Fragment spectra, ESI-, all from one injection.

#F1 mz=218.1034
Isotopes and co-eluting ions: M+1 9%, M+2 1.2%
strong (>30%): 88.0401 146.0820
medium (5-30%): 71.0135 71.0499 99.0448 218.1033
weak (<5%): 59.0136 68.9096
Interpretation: Peaks explained: 146.0820 C6H12NO3-, 99.0448 C5H7O2-, 88.0401 C3H6NO2-, 71.0499 C4H7O-, 71.0135 C3H3O2-, 59.0136 C2H3O2-. Level 2: pantothenic acid | C9H17NO5 | [M-H]- | CC(C)(CO)C(O)C(=O)NCCC(=O)O. Eluted at 5.0 min. Collision energy 35.

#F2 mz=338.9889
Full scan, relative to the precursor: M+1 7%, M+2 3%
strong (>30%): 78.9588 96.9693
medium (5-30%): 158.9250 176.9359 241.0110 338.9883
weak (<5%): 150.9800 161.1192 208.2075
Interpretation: Main product ions: 96.9693 H2O4P-, 78.9588 O3P-. C6H13O12P2-; most likely C6H14O12P2 as [M-H]-. No structure assigned. Confidence 0.99. Eluted at 5.0 min. Collision energy 35.
Ranked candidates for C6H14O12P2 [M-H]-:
Fosfructose, O=P(O)(O)OCC1OC(O)(COP(=O)(O)O)C(O)C1O: 0.30
1,6-di-O-phosphono-fructose, O=C(COP(=O)(O)O)C(O)C(O)C(O)COP(=O)(O)O: 0.14
Fructose 2,6-bisphosphate, O=P(O)(O)OCC1OC(CO)(OP(=O)(O)O)C(O)C1O: 0.13
other: 0.43

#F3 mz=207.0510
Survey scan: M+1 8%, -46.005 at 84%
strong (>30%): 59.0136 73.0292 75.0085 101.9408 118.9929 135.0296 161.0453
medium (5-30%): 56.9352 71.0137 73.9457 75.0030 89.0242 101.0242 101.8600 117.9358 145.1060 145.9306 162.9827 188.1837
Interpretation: Fragment formulas: 161.0453 C6H9O5-, 135.0296 C4H7O5-, 75.0085 C2H3O3-, 73.0292 C3H5O2-. Composition C7H11O7-; not identified further. Confidence 0.99. Eluted at 5.0 min. Collision energy 35.

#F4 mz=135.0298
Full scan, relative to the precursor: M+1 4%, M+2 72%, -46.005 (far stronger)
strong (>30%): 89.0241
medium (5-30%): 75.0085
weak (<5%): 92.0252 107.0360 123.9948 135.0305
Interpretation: Fragment formulas: 89.0241 C3H5O3-, 75.0085 C2H3O3-. Composition C4H7O5-; not identified further. Confidence 1.00. Eluted at 5.0 min. Collision energy 35.

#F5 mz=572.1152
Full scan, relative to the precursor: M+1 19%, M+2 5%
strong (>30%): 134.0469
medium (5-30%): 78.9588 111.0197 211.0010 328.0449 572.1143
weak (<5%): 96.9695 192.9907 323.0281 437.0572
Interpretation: C19H23N7O12P-; most likely C19H24N7O12P as [M-H]-. No structure assigned. Confidence 0.99. Eluted at 5.1 min. Collision energy 35.
Ranked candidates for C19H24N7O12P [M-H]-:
Nc1ncnc2c1ncn2C1OC(CO)C(OP(=O)(O)OCC2OC(n3ccc(=O)[nH]c3=O)C(O)C2O)C1O: 0.48
Uridylyladenosine, Nc1ncnc2c1ncn2C1OC(COP(=O)(O)OC2C(CO)OC(n3ccc(=O)[nH]c3=O)C2O)C(O)C1O: 0.15
Nc1ncnc2c1ncn2C1OC(CO)C(O)C1OP(=O)(O)OCC1OC(n2ccc(=O)[nH]c2=O)C(O)C1O: 0.07
Nc1ncnc2c1ncn2C1OC(COP(=O)(O)OC2C(O)C(CO)OC2n2ccc(O)nc2=O)C(O)C1O: 0.05
other: 0.25

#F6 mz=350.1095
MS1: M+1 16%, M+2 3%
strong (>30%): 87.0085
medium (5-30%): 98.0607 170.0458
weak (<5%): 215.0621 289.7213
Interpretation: Main product ions: 98.0607 C5H8NO-, 87.0085 C3H3O3-. Composition C13H20NO10-; not identified further. Confidence 1.00. Eluted at 5.1 min. Collision energy 35.

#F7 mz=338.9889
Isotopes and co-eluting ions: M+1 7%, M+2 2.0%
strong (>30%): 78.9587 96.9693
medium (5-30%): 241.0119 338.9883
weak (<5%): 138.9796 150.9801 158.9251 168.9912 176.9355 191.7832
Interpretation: Fragment formulas: 241.0119 C6H10O8P-, 150.9801 C3H4O5P-, 96.9693 H2O4P-, 78.9587 O3P-. C6H13O12P2-; most likely C6H14O12P2 as [M-H]-. No structure assigned. Likely class: Organooxygen compounds. Confidence 0.99. Eluted at 5.1 min. Collision energy 35.
Ranked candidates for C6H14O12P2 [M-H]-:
Fosfructose, O=P(O)(O)OCC1OC(O)(COP(=O)(O)O)C(O)C1O: 0.30
1,6-di-O-phosphono-fructose, O=C(COP(=O)(O)O)C(O)C(O)C(O)COP(=O)(O)O: 0.14
Fructose 2,6-bisphosphate, O=P(O)(O)OCC1OC(CO)(OP(=O)(O)O)C(O)C1O: 0.13
other: 0.43

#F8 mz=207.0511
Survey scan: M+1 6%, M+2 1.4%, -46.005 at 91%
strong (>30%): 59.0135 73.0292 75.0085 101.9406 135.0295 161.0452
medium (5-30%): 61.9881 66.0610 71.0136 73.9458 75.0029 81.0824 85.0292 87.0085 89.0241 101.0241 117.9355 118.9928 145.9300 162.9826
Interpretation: Main product ions: 135.0295 C4H7O5-, 73.0292 C3H5O2-. Composition C7H11O7-; not identified further. Confidence 0.99. Eluted at 5.1 min. Collision energy 35.

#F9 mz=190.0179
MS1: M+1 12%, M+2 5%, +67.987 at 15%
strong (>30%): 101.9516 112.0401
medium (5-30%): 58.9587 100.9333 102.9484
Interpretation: C6H8NO4S-; most likely C6H9NO4S as [M-H]-. No structure assigned. Likely class: Carboxylic acids and derivatives. Confidence 0.97. Eluted at 5.1 min. Collision energy 35.
Ranked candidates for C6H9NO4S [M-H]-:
2-methyl-1,3-thiazolidine-2,4-dicarboxylic acid, CC1(C(=O)O)NC(C(=O)O)CS1: 0.14
2-(2-oxopropanoylamino)-3-sulfanylpropanoic acid, CC(=O)C(=O)NC(CS)C(=O)O (in silico): 0.04
other: 0.82

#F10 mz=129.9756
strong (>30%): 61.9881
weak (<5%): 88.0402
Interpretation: Unknown. Eluted at 5.1 min. Collision energy 35.

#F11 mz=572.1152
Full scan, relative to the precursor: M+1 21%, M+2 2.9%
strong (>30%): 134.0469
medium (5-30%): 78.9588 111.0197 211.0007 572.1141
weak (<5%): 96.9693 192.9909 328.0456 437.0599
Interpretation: Peaks explained: 134.0469 C5H4N5-, 78.9588 O3P-. C19H23N7O12P-; most likely C19H24N7O12P as [M-H]-. No structure assigned. Confidence 0.99. Eluted at 5.2 min. Collision energy 35.
Ranked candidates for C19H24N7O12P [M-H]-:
Nc1ncnc2c1ncn2C1OC(CO)C(OP(=O)(O)OCC2OC(n3ccc(=O)[nH]c3=O)C(O)C2O)C1O: 0.48
Uridylyladenosine, Nc1ncnc2c1ncn2C1OC(COP(=O)(O)OC2C(CO)OC(n3ccc(=O)[nH]c3=O)C2O)C(O)C1O: 0.15
Nc1ncnc2c1ncn2C1OC(CO)C(O)C1OP(=O)(O)OCC1OC(n2ccc(=O)[nH]c2=O)C(O)C1O: 0.07
Nc1ncnc2c1ncn2C1OC(COP(=O)(O)OC2C(O)C(CO)OC2n2ccc(O)nc2=O)C(O)C1O: 0.05
other: 0.25

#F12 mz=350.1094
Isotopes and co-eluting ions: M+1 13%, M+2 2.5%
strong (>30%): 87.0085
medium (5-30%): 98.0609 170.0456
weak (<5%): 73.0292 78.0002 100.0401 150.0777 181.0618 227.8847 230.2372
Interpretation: Peaks explained: 170.0456 C7H8NO4-, 98.0609 C5H8NO-, 87.0085 C3H3O3-. Composition C13H20NO10-; not identified further. Confidence 1.00. Eluted at 5.2 min. Collision energy 35.

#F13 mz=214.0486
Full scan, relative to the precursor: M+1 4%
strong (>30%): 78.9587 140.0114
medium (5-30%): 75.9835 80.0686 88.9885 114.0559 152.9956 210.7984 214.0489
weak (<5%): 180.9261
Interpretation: Main product ions: 140.0114 C2H7NO4P-, 78.9587 O3P-. Composition C5H13NO6P-; not identified further. Confidence 1.00. Eluted at 5.2 min. Collision energy 35.

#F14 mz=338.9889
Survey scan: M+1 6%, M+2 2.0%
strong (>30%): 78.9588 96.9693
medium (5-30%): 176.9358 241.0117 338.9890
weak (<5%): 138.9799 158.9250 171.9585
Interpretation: Assigned ions: 241.0117 C6H10O8P-, 96.9693 H2O4P-, 78.9588 O3P-. C6H13O12P2-; most likely C6H14O12P2 as [M-H]-. No structure assigned. Confidence 0.99. Eluted at 5.2 min. Collision energy 35.
Ranked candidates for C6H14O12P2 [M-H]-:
Fosfructose, O=P(O)(O)OCC1OC(O)(COP(=O)(O)O)C(O)C1O: 0.30
1,6-di-O-phosphono-fructose, O=C(COP(=O)(O)O)C(O)C(O)C(O)COP(=O)(O)O: 0.14
Fructose 2,6-bisphosphate, O=P(O)(O)OCC1OC(CO)(OP(=O)(O)O)C(O)C1O: 0.13
other: 0.43

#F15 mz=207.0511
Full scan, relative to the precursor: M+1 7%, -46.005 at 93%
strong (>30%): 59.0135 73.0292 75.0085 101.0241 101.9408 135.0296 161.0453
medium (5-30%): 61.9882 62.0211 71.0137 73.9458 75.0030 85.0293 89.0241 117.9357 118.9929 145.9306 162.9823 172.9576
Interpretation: Fragment formulas: 161.0453 C6H9O5-, 135.0296 C4H7O5-, 101.0241 C4H5O3-, 75.0085 C2H3O3-, 73.0292 C3H5O2-, 59.0135 C2H3O2-. Composition C7H11O7-; not identified further. Confidence 0.99. Eluted at 5.2 min. Collision energy 35.

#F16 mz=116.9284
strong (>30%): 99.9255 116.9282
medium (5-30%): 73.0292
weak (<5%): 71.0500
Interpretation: No annotation. Eluted at 5.2 min. Collision energy 35.

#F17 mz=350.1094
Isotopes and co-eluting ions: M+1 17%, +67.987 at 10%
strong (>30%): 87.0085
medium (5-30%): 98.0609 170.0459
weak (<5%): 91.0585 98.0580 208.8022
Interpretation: Fragments: 170.0459 C7H8NO4-, 98.0609 C5H8NO-, 87.0085 C3H3O3-. Best ion formula, uncertain: C13H20NO10-. Likely class: Organooxygen compounds. Confidence 0.54. Eluted at 5.3 min. Collision energy 35.
Ranked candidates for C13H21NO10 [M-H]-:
N-Acetyl-9-O-acetylneuraminic acid, CC(=O)NC1C(O)CC(O)(C(=O)O)OC1C(O)C(O)COC(C)=O: 0.06
CC(=O)NC1C(OC(C)=O)CC(O)(C(=O)O)OC1C(O)C(O)CO: 0.05
7-O-Acetyl-N-acetylneuraminic acid, CC(=O)NC1C(O)CC(O)(C(=O)O)OC1C(OC(C)=O)C(O)CO: 0.04
other: 0.85

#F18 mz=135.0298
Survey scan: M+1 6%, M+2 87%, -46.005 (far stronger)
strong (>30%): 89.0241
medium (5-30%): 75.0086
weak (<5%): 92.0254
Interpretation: Fragment formulas: 89.0241 C3H5O3-, 75.0086 C2H3O3-. Composition C4H7O5-; not identified further. Confidence 1.00. Eluted at 5.3 min. Collision energy 35.

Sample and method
Source: Homo sapiens
Mass spectrometer: Thermo Fusion Tribrid Orbitrap
Treatment: before FMT-AID
Material: colon biopsy
Clinical group: ulcerative colitis
This injection: sample source: Biopsy; factor: Pre-FMT; chromatography: Reversed phase; ACQUITY UPLC CSH C18 (100 x 1 mm, 1.7 um)
Title: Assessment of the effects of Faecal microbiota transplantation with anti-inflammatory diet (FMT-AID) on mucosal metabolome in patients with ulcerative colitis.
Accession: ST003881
